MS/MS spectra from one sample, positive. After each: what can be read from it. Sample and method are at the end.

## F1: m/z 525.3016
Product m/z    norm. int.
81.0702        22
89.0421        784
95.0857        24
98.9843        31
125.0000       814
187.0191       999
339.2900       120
No annotation. It comes off at 10.3 min.

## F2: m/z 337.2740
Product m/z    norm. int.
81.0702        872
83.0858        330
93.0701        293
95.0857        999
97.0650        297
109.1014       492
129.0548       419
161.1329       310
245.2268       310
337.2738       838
Composition C21H37O3+; not identified further. (p = 1.00). It comes off at 10.3 min.
Assigned peaks: 81.0702 C6H9+; 83.0858 C6H11+; 93.0701 C7H9+; 95.0857 C7H11+; 97.0650 C6H9O+; 109.1014 C8H13+; 129.0548 C6H9O3+; 161.1329 C12H17+; 245.2268 C18H29+ (loss of C3H8O3); 337.2738 precursor

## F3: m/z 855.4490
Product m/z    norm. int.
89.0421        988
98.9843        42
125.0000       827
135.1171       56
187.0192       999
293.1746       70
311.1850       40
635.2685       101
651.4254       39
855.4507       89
No confident match or formula. It comes off at 10.3 min.

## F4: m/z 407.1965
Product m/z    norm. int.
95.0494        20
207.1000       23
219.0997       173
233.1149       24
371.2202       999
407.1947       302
Ion C21H33ClNaO4+, likely [M+Na]+ of C21H33ClO4; structure open. (p = 0.95). It comes off at 10.4 min.
Assigned peaks: 219.0997 C11H16NaO3+; 371.2202 C21H32NaO4+ (loss of HCl); 407.1947 precursor
Ranked candidates for C21H33ClO4 [M+Na]+: O=C(O)CCCC=CCC1C(Cl)CC(O)C1C=CC(O)C1CCCCC1, p=0.23; COC(=O)CCCCCCC1C(Cl)CC(O)C1C#CC1(O)CCCCC1, p=0.09; not listed, p=0.68

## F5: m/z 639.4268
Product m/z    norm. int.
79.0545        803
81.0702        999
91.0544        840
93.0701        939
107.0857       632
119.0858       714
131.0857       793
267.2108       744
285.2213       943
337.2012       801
Best ion formula, uncertain: C39H59O7+. Another ion of the same compound would help confirm this. (p = 0.66). It comes off at 10.4 min.
Assigned peaks: 79.0545 C6H7+; 81.0702 C6H9+; 91.0544 C7H7+; 93.0701 C7H9+; 107.0857 C8H11+; 119.0858 C9H11+; 131.0857 C10H11+; 267.2108 C20H27+; 285.2213 C20H29O+; 337.2012 C19H29O5+

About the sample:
Organism or sample type: Pseudo-nitzschia delicatissima
Acquired on: Q-Exactive
Study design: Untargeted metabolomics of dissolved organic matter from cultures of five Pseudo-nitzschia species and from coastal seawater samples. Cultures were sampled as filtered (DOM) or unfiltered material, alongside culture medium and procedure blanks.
Extract: unfiltered
Material: culture dissolved organic matter
Study: Pseudonitzschia Metabolomes
